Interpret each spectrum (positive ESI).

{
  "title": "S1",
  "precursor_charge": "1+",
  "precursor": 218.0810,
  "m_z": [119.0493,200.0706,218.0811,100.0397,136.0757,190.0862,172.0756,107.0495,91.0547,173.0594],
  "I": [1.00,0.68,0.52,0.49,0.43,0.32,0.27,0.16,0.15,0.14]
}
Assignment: The ion is C12H12NO3+. Confidence 1.00. tR 437 s.
Peaks:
  91.0547 C7H7+
  100.0397 C4H6NO2+
  107.0495 C7H7O+
  119.0493 C8H7O+ (loss of C4H5NO2)
  136.0757 C8H10NO+ (loss of C4H2O2)
  172.0756 C11H10NO+ (loss of CH2O2)
  173.0594 C11H9O2+ (loss of CH3NO)
  190.0862 C11H12NO2+ (loss of CO)
  200.0706 C12H10NO2+ (loss of H2O)
  218.0811 precursor

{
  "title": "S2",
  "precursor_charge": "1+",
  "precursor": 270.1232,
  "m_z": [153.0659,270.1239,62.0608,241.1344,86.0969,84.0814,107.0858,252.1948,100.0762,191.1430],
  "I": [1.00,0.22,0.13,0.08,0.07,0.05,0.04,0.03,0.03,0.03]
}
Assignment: Ion C15H16N3O2+; neutral C15H15N3O2, RDBE 10; structure open. tR 438 s.
Peaks:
  62.0608 C2H8NO+
  84.0814 C5H10N+
  153.0659 C7H9N2O2+
  270.1239 precursor

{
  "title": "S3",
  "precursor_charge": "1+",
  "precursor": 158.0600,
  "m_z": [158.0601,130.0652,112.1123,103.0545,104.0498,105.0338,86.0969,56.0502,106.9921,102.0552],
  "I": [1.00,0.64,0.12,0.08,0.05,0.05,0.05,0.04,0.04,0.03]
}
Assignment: The ion is C10H8NO+. Confidence 0.98. tR 438 s.
Peaks:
  103.0545 C8H7+ (loss of C2HNO)
  104.0498 C7H6N+ (loss of C3H2O)
  105.0338 C7H5O+ (loss of C3H3N)
  130.0652 C9H8N+ (loss of CO)
  158.0601 precursor

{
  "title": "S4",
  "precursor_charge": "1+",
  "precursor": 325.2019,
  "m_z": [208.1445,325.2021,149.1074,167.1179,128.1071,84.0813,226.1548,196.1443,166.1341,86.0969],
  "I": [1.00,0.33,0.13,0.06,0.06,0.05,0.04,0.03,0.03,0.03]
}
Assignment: Formula only (level 4): C19H24N4O, [M+H]+. tR 445 s.
Peaks:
  84.0813 C5H10N+
  128.1071 C7H14NO+
  149.1074 C9H13N2+
  167.1179 C9H15N2O+
  208.1445 C11H18N3O+
  325.2021 precursor

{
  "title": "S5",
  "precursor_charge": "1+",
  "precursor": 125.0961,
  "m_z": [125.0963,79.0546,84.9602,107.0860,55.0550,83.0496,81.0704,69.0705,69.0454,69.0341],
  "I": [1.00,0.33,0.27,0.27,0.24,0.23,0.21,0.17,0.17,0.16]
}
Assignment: The ion is C8H13O+. Confidence 0.99. tR 447 s.
Peaks:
  55.0550 C4H7+ (loss of C4H6O)
  69.0341 C4H5O+ (loss of C4H8)
  69.0705 C5H9+ (loss of C3H4O)
  79.0546 C6H7+ (loss of C2H6O)
  81.0704 C6H9+ (loss of C2H4O)
  83.0496 C5H7O+ (loss of C3H6)
  107.0860 C8H11+ (loss of H2O)
  125.0963 precursor

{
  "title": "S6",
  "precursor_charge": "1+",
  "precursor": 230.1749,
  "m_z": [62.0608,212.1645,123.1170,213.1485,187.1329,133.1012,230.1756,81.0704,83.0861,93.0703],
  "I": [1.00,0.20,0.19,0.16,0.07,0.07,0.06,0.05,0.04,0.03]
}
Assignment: Ion C12H24NO3+, likely [M+H]+ of C12H23NO3; structure open. Confidence 0.97. tR 447 s.
Peaks:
  62.0608 C2H8NO+
  81.0704 C6H9+
  123.1170 C9H15+
  133.1012 C10H13+ (loss of C2H11NO3)
  187.1329 C10H19O3+ (loss of C2H5N)
  212.1645 C12H22NO2+ (loss of H2O)
  213.1485 C12H21O3+ (loss of NH3)
  230.1756 precursor

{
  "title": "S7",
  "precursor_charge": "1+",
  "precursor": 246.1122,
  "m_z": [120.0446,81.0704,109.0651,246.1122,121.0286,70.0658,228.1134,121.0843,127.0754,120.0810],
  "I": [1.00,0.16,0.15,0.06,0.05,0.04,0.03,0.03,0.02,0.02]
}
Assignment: The ion is C14H16NO3+. Confidence 0.99. tR 448 s.
Peaks:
  70.0658 C4H8N+
  81.0704 C6H9+
  109.0651 C7H9O+
  120.0446 C7H6NO+
  121.0286 C7H5O2+
  246.1122 precursor

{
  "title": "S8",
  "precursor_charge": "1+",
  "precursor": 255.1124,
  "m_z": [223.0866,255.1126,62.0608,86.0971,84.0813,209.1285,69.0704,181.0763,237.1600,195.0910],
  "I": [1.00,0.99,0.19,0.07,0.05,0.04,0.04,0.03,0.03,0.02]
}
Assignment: Ion C15H15N2O2+, likely [M+H]+ of C15H14N2O2; structure open. Confidence 0.92. tR 448 s.
Peaks:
  62.0608 C2H8NO+
  84.0813 C5H10N+
  223.0866 C14H11N2O+ (loss of CH4O)
  255.1126 precursor
Candidates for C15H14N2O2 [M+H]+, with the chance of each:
  0.32 Infractin, COC(=O)CCc1nccc2c1[nH]c1ccccc12
  0.04 11b-methoxy-2,11-dihydro-1H-indolizino[8,7-b]indol-3-one, COC12CCC(=O)N1C=Cc1c2[nH]c2ccccc12
  0.64 something else

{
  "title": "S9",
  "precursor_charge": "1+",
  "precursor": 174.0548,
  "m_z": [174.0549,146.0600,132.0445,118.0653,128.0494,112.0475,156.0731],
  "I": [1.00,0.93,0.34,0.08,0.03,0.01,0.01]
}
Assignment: The ion is C10H8NO2+. Class: Indoles and derivatives. Confidence 1.00. tR 451 s.
Peaks:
  118.0653 C8H8N+ (loss of C2O2)
  132.0445 C8H6NO+ (loss of C2H2O)
  146.0600 C9H8NO+ (loss of CO)
  174.0549 precursor

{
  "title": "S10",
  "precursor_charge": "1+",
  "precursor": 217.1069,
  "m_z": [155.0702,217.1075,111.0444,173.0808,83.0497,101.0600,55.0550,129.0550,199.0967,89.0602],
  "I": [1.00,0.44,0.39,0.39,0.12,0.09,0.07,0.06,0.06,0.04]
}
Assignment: The ion is C10H17O5+. Confidence 0.99. tR 452 s.
Peaks:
  55.0550 C4H7+
  83.0497 C5H7O+
  89.0602 C4H9O2+
  101.0600 C5H9O2+
  111.0444 C6H7O2+
  129.0550 C6H9O3+ (loss of C4H8O2)
  155.0702 C8H11O3+ (loss of C2H6O2)
  173.0808 C8H13O4+ (loss of C2H4O)
  199.0967 C10H15O4+ (loss of H2O)
  217.1075 precursor

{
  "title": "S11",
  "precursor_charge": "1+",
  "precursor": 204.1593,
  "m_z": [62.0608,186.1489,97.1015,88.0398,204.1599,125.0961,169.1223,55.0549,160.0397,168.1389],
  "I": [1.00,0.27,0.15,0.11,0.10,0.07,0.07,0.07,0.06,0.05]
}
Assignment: Ion C10H22NO3+, likely [M+H]+ of C10H21NO3; structure open. Class: Organonitrogen compounds. Confidence 0.97. tR 453 s.
Peaks:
  55.0549 C4H7+
  62.0608 C2H8NO+
  88.0398 C3H6NO2+
  97.1015 C7H13+
  125.0961 C8H13O+ (loss of C2H9NO2)
  168.1389 C10H18NO+ (loss of 2 H2O)
  169.1223 C10H17O2+ (loss of H2O + NH3)
  186.1489 C10H20NO2+ (loss of H2O)
  204.1599 precursor
Candidates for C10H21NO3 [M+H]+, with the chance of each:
  0.13 CCCCCC(O)CC(=O)NCCO (in silico)
  0.87 something else

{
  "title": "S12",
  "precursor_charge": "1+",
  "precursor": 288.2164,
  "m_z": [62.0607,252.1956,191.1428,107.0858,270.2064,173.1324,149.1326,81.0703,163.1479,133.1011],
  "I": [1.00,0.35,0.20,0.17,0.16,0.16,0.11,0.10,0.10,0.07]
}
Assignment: The ion is C15H30NO4+. Confidence 1.00. tR 455 s.
Peaks:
  62.0607 C2H8NO+
  81.0703 C6H9+
  107.0858 C8H11+
  133.1011 C10H13+
  149.1326 C11H17+
  163.1479 C12H19+
  173.1324 C13H17+
  191.1428 C13H19O+ (loss of C2H11NO3)
  252.1956 C15H26NO2+ (loss of 2 H2O)
  270.2064 C15H28NO3+ (loss of H2O)

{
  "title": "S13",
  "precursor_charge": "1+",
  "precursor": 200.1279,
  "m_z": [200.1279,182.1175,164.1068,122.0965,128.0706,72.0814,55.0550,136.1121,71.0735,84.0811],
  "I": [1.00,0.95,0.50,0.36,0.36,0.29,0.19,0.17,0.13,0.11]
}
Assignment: The ion is C10H18NO3+. Confidence 1.00. tR 455 s.
Peaks:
  55.0550 C4H7+
  72.0814 C4H10N+
  84.0811 C5H10N+
  122.0965 C8H12N+ (loss of C2H6O3)
  128.0706 C6H10NO2+ (loss of C4H8O)
  136.1121 C9H14N+ (loss of CH2O2 + H2O)
  164.1068 C10H14NO+ (loss of 2 H2O)
  182.1175 C10H16NO2+ (loss of H2O)
  200.1279 precursor

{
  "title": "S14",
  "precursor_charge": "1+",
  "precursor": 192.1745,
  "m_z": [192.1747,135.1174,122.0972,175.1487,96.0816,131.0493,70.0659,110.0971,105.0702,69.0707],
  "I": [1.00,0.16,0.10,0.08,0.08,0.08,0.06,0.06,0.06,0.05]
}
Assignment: The ion is C13H22N+. Confidence 0.98. tR 456 s.
Peaks:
  69.0707 C5H9+
  70.0659 C4H8N+
  96.0816 C6H10N+ (loss of C7H12)
  105.0702 C8H9+ (loss of C5H13N)
  110.0971 C7H12N+ (loss of C6H10)
  122.0972 C8H12N+ (loss of C5H10)
  135.1174 C10H15+ (loss of C3H7N)
  175.1487 C13H19+ (loss of NH3)
  192.1747 precursor

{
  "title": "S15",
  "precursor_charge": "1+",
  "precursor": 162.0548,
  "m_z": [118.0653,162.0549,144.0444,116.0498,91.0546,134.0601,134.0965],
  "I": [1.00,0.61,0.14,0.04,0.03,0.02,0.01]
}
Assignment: [M+H]+ of Indole-3-carboxylic acid (C9H7NO2); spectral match. O=C(O)c1c[nH]c2ccccc12 Isomers are not excluded. (Indoles and derivatives). tR 456 s.
Peaks:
  91.0546 C7H7+ (loss of C2HNO2)
  116.0498 C8H6N+ (loss of CH2O2)
  118.0653 C8H8N+ (loss of CO2)
  134.0601 C8H8NO+ (loss of CO)
  144.0444 C9H6NO+ (loss of H2O)
  162.0549 precursor

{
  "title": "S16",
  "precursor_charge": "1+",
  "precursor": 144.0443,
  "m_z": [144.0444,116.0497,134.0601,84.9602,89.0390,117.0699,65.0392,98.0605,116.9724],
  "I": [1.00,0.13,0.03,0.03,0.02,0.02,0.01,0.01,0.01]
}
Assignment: The ion is C9H6NO+. Confidence 1.00. tR 456 s.
Peaks:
  89.0390 C7H5+ (loss of C2HNO)
  116.0497 C8H6N+ (loss of CO)
  144.0444 precursor

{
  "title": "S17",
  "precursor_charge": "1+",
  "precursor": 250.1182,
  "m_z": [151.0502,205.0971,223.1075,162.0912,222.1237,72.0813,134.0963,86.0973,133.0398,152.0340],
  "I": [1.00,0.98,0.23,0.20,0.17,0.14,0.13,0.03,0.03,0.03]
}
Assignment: Best ion formula, uncertain: C12H16N3O3+. This ion alone may not settle the call. Confidence 0.77. tR 457 s.
Peaks:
  72.0813 C4H10N+
  134.0963 C9H12N+
  151.0502 C7H7N2O2+ (loss of C5H9NO)
  162.0912 C10H12NO+ (loss of C2H4N2O2)
  205.0971 C11H13N2O2+ (loss of CH3NO)
  222.1237 C11H16N3O2+ (loss of CO)
  223.1075 C11H15N2O3+ (loss of HCN)

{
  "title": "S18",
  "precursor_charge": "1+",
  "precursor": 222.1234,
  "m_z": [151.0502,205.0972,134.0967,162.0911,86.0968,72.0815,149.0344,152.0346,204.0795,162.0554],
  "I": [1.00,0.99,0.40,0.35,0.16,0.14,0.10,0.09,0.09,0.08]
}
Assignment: Best ion formula, uncertain: C11H16N3O2+. Confidence 0.89. tR 458 s.
Peaks:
  72.0815 C4H10N+
  86.0968 C5H12N+
  134.0967 C9H12N+ (loss of C2H4N2O2)
  149.0344 C7H5N2O2+ (loss of C4H11N)
  151.0502 C7H7N2O2+ (loss of C4H9N)
  162.0554 C9H8NO2+ (loss of C2H8N2)
  162.0911 C10H12NO+ (loss of CH4N2O)
  205.0972 C11H13N2O2+ (loss of NH3)

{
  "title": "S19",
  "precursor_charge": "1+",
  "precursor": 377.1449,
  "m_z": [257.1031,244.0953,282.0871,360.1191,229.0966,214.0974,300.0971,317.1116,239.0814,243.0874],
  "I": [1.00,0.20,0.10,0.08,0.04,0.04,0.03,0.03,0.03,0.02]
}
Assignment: [M+H]+ of C17H20N4O6: Riboflavin, Cc1cc2nc3c(=O)[nH]c(=O)nc-3n(CC(O)C(O)C(O)CO)c2cc1C, or an isomer much like it. Confidence 0.92. tR 459 s.
Peaks:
  214.0974 C12H12N3O+
  360.1191 C17H18N3O6+ (loss of NH3)
Candidates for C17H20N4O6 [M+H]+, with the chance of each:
  0.49 Riboflavin, Cc1cc2nc3c(=O)[nH]c(=O)nc-3n(CC(O)C(O)C(O)CO)c2cc1C
  0.51 something else

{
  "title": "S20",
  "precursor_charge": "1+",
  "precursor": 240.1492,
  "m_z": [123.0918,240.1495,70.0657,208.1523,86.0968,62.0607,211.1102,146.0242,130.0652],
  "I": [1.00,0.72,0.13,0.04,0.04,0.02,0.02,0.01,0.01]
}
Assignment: The ion is C15H18N3+. Class: Indoles and derivatives. Confidence 0.90. tR 459 s.
Peaks:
  70.0657 C4H8N+
  123.0918 C7H11N2+
  240.1495 precursor

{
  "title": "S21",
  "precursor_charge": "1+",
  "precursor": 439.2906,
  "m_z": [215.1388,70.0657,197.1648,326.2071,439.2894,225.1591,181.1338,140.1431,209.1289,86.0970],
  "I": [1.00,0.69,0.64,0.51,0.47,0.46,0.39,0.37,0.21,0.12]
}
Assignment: Ion C22H39N4O5+, likely [M+H]+ of C22H38N4O5; structure open. Class: Carboxylic acids and derivatives. Confidence 0.94. tR 460 s.
Peaks:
  70.0657 C4H8N+
  86.0970 C5H12N+
  140.1431 C9H18N+
  181.1338 C10H17N2O+
  197.1648 C11H21N2O+
  209.1289 C11H17N2O2+
  215.1388 C10H19N2O3+
  439.2894 precursor

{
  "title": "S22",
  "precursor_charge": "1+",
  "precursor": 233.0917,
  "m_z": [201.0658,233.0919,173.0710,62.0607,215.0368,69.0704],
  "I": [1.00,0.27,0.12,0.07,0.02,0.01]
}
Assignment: Ion C12H13N2O3+, likely [M+H]+ of C12H12N2O3; structure open. Confidence 0.98. tR 461 s.
Peaks:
  62.0607 C2H8NO+
  173.0710 C10H9N2O+ (loss of C2H4O2)
  201.0658 C11H9N2O2+ (loss of CH4O)
  233.0919 precursor
Candidates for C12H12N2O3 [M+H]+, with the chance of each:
  0.13 methyl 3-(4-oxo-4aH-quinazolin-2-yl)propanoate, COC(=O)CCC1=NC(=O)C2C=CC=CC2=N1
  0.12 methyl 3-(3-oxo-4H-quinoxalin-2-yl)propanoate, COC(=O)CCc1nc2ccccc2[nH]c1=O
  0.05 methyl 2-(2-oxo-1,5-dihydro-1,5-benzodiazepin-4-yl)acetate, COC(=O)CC1=CC(=O)Nc2ccccc2N1
  0.70 something else

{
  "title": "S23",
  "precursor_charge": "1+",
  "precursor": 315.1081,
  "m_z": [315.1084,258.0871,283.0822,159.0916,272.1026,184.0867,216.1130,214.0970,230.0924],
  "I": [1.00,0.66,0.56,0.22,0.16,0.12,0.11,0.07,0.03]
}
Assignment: Ion C15H15N4O4+, likely [M+H]+ of C15H14N4O4; structure open. Class: Pteridines and derivatives. Confidence 0.97. tR 461 s.
Peaks:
  159.0916 C10H11N2+
  184.0867 C11H10N3+
  216.1130 C12H14N3O+ (loss of C3HNO3)
  230.0924 C12H12N3O2+ (loss of C3H3NO2)
  258.0871 C13H12N3O3+ (loss of C2H3NO)
  315.1084 precursor

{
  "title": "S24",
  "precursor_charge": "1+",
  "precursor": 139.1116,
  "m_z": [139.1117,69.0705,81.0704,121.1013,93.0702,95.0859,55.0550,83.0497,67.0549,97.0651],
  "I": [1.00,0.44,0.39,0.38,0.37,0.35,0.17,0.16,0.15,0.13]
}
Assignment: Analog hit: 10-Hydroxydecanoic acid | O=C(O)CCCCCCCCCO | [M+H-2H2O]+ | delta -14.0157 | -CH2. That gives C9H15O+. The link is tentative. tR 462 s.
Peaks:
  55.0550 C4H7+ (loss of C5H8O)
  67.0549 C5H7+ (loss of C4H8O)
  69.0705 C5H9+ (loss of C4H6O)
  81.0704 C6H9+ (loss of C3H6O)
  83.0497 C5H7O+ (loss of C4H8)
  93.0702 C7H9+ (loss of C2H6O)
  95.0859 C7H11+ (loss of C2H4O)
  97.0651 C6H9O+ (loss of C3H6)
  121.1013 C9H13+ (loss of H2O)
  139.1117 precursor

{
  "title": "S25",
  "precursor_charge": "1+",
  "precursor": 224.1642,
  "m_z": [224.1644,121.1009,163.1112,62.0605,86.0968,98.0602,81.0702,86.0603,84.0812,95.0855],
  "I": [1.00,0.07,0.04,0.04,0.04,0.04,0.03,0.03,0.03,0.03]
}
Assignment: The ion is C13H22NO2+. Confidence 0.97. tR 463 s.
Peaks:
  62.0605 C2H8NO+
  81.0702 C6H9+
  84.0812 C5H10N+
  86.0603 C4H8NO+
  86.0968 C5H12N+
  95.0855 C7H11+
  98.0602 C5H8NO+
  121.1009 C9H13+
  224.1644 precursor

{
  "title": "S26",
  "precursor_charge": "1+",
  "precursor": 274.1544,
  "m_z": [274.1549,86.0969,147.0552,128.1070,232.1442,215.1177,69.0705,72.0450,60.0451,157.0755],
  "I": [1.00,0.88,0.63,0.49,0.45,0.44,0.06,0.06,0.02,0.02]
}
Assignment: Level 3: related to the [M+H]+ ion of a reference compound, COc1cc(NC(C)CCCNC(C)=O)c2ncccc2c1, with -C2H4 (-28.0313 Da). Formula C15H19N3O2, [M+H]+. The formula is firmer than the structure. tR 463 s.
Peaks:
  60.0451 C2H6NO+
  69.0705 C5H9+
  72.0450 C3H6NO+
  86.0969 C5H12N+
  128.1070 C7H14NO+
  147.0552 C8H7N2O+
  215.1177 C13H15N2O+ (loss of C2H5NO)
  274.1549 precursor

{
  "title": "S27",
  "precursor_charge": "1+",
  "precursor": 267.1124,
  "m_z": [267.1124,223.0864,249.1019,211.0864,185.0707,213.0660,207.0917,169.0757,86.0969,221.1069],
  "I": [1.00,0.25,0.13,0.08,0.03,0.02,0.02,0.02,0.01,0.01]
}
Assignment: Ion C16H15N2O2+, likely [M+H]+ of C16H14N2O2; structure open. Confidence 0.97. tR 464 s.
Peaks:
  169.0757 C11H9N2+ (loss of C5H6O2)
  185.0707 C11H9N2O+ (loss of C5H6O)
  207.0917 C14H11N2+ (loss of C2H4O2)
  211.0864 C13H11N2O+ (loss of C3H4O)
  213.0660 C12H9N2O2+ (loss of C4H6)
  223.0864 C14H11N2O+ (loss of C2H4O)
  267.1124 precursor
Candidates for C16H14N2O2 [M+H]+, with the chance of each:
  0.11 O=CCCCC(=O)c1nccc2c1[nH]c1ccccc12 (in silico)
  0.05 CC(=O)CCC(=O)c1nccc2c1[nH]c1ccccc12 (in silico)
  0.84 something else

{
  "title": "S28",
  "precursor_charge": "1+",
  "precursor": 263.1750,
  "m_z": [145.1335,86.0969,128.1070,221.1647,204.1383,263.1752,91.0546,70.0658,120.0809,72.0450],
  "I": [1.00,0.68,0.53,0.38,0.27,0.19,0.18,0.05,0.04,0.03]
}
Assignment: The ion is C15H23N2O2+. Confidence 1.00. tR 470 s.
Peaks:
  70.0658 C4H8N+
  86.0969 C5H12N+
  91.0546 C7H7+
  128.1070 C7H14NO+
  145.1335 C7H17N2O+
  204.1383 C13H18NO+ (loss of C2H5NO)
  221.1647 C13H21N2O+ (loss of C2H2O)
  263.1752 precursor

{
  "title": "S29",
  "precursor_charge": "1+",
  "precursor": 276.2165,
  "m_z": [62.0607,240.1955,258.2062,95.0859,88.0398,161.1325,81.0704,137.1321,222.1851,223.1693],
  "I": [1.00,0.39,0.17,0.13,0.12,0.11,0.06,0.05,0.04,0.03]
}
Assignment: Ion C14H30NO4+, likely [M+H]+ of C14H29NO4; structure open. Confidence 0.97. tR 471 s.
Peaks:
  62.0607 C2H8NO+
  81.0704 C6H9+
  88.0398 C3H6NO2+
  95.0859 C7H11+
  137.1321 C10H17+
  161.1325 C12H17+
  240.1955 C14H26NO2+ (loss of 2 H2O)
  258.2062 C14H28NO3+ (loss of H2O)

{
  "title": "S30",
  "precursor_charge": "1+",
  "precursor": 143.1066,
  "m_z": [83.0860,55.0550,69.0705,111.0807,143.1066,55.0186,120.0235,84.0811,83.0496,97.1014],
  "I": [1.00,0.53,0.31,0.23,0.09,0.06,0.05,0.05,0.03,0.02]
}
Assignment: The ion is C8H15O2+. Confidence 1.00. tR 471 s.
Peaks:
  55.0186 C3H3O+ (loss of C5H12O)
  55.0550 C4H7+ (loss of C4H8O2)
  69.0705 C5H9+ (loss of C3H6O2)
  83.0860 C6H11+ (loss of C2H4O2)
  111.0807 C7H11O+ (loss of CH4O)
  143.1066 precursor

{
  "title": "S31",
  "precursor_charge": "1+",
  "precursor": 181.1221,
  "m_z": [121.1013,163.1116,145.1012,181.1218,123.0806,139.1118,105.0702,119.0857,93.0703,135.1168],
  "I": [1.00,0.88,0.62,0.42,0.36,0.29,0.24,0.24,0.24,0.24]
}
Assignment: The ion is C11H17O2+. Confidence 1.00. tR 472 s.
Peaks:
  93.0703 C7H9+ (loss of C4H8O2)
  105.0702 C8H9+ (loss of C3H8O2)
  119.0857 C9H11+ (loss of C2H6O2)
  121.1013 C9H13+ (loss of C2H4O2)
  123.0806 C8H11O+ (loss of C3H6O)
  135.1168 C10H15+ (loss of CH2O2)
  139.1118 C9H15O+ (loss of C2H2O)
  145.1012 C11H13+ (loss of 2 H2O)
  163.1116 C11H15O+ (loss of H2O)
  181.1218 precursor

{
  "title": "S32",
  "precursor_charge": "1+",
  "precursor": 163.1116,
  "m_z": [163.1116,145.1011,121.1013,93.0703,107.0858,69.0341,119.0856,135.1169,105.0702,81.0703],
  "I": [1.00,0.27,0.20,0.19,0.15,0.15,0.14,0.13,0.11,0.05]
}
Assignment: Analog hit: Dihydrojasmonic Acid | CCCCCC1C(=O)CCC1CC(=O)O | [M+H-2H2O]+ | delta -14.0157 | -CH2. Ion formula C11H15O+. Treat the relationship as a lead only. Possibly an in-source product of S31. tR 472 s.
Peaks:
  69.0341 C4H5O+ (loss of C7H10)
  81.0703 C6H9+ (loss of C5H6O)
  93.0703 C7H9+ (loss of C4H6O)
  105.0702 C8H9+ (loss of C3H6O)
  107.0858 C8H11+ (loss of C3H4O)
  119.0856 C9H11+ (loss of C2H4O)
  121.1013 C9H13+ (loss of C2H2O)
  135.1169 C10H15+ (loss of CO)
  145.1011 C11H13+ (loss of H2O)
  163.1116 precursor

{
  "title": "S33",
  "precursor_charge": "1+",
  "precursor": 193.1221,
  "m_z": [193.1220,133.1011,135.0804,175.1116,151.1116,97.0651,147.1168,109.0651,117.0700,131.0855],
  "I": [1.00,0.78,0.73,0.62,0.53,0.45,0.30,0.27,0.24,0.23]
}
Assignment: The ion is C12H17O2+. Confidence 1.00. tR 474 s.
Peaks:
  97.0651 C6H9O+ (loss of C6H8O)
  109.0651 C7H9O+ (loss of C5H8O)
  117.0700 C9H9+ (loss of C3H8O2)
  131.0855 C10H11+ (loss of C2H6O2)
  133.1011 C10H13+ (loss of C2H4O2)
  135.0804 C9H11O+ (loss of C3H6O)
  147.1168 C11H15+ (loss of CH2O2)
  151.1116 C10H15O+ (loss of C2H2O)
  175.1116 C12H15O+ (loss of H2O)
  193.1220 precursor

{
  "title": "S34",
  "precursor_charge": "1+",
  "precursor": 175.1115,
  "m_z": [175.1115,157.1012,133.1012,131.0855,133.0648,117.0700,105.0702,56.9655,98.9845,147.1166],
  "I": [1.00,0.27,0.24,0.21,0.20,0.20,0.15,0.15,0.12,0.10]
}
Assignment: The ion is C12H15O+. Confidence 1.00. Possibly an in-source product of S33. tR 474 s.
Peaks:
  105.0702 C8H9+ (loss of C4H6O)
  117.0700 C9H9+ (loss of C3H6O)
  131.0855 C10H11+ (loss of C2H4O)
  133.0648 C9H9O+ (loss of C3H6)
  133.1012 C10H13+ (loss of C2H2O)
  147.1166 C11H15+ (loss of CO)
  157.1012 C12H13+ (loss of H2O)
  175.1115 precursor

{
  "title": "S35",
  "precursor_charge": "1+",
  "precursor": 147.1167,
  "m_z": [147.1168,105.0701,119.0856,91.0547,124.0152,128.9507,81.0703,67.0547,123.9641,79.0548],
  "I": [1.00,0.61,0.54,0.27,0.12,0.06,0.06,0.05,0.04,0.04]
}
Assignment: The ion is C11H15+. Confidence 1.00. May be an in-source fragment of S33. tR 474 s.
Peaks:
  67.0547 C5H7+ (loss of C6H8)
  79.0548 C6H7+ (loss of C5H8)
  81.0703 C6H9+ (loss of C5H6)
  91.0547 C7H7+ (loss of C4H8)
  105.0701 C8H9+ (loss of C3H6)
  119.0856 C9H11+ (loss of C2H4)
  147.1168 precursor

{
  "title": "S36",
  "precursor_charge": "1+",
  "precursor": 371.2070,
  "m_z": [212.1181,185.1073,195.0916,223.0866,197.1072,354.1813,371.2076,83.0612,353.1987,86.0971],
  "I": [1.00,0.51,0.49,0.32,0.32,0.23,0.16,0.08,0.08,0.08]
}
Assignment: Ion C20H27N4O3+, likely [M+H]+ of C20H26N4O3; structure open. Class: Carboxylic acids and derivatives. Confidence 0.93. tR 474 s.
Peaks:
  83.0612 C4H7N2+
  86.0971 C5H12N+
  185.1073 C12H13N2+
  195.0916 C13H11N2+
  197.1072 C13H13N2+
  212.1181 C13H14N3+
  223.0866 C14H11N2O+
  353.1987 C20H25N4O2+ (loss of H2O)
  354.1813 C20H24N3O3+ (loss of NH3)
  371.2076 precursor

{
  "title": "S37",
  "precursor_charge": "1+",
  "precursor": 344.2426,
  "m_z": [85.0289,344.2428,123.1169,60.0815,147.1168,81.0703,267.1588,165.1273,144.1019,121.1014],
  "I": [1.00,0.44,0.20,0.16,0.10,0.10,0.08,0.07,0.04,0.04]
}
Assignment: Fragments are those of a acylcarnitine. Mass fits CAR 11:1;O, C18H33NO5, as [M+H]+. The places of the oxygens and of any double bond are not determined. tR 475 s.
Peaks:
  60.0815 C3H10N+
  81.0703 C6H9+
  85.0289 C4H5O2+
  123.1169 C9H15+
  144.1019 C7H14NO2+
  147.1168 C11H15+
  165.1273 C11H17O+
  344.2428 precursor

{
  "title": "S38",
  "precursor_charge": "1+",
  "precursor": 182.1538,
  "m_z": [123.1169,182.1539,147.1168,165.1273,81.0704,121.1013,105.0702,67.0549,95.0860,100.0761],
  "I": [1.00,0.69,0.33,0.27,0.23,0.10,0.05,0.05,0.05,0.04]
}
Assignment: The ion is C11H20NO+. Confidence 0.99. tR 477 s.
Peaks:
  67.0549 C5H7+
  81.0704 C6H9+
  95.0860 C7H11+ (loss of C4H9NO)
  100.0761 C5H10NO+ (loss of C6H10)
  105.0702 C8H9+ (loss of C3H11NO)
  121.1013 C9H13+ (loss of C2H7NO)
  123.1169 C9H15+ (loss of C2H5NO)
  147.1168 C11H15+ (loss of H2O + NH3)
  165.1273 C11H17O+ (loss of NH3)
  182.1539 precursor

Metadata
Organism: Caenorhabditis elegans
MS platform: Q Exactive HF
This injection: genotype: wild type (N2); method: MS2 acquisition: top5; material: spent medium (exo-metabolome)
Data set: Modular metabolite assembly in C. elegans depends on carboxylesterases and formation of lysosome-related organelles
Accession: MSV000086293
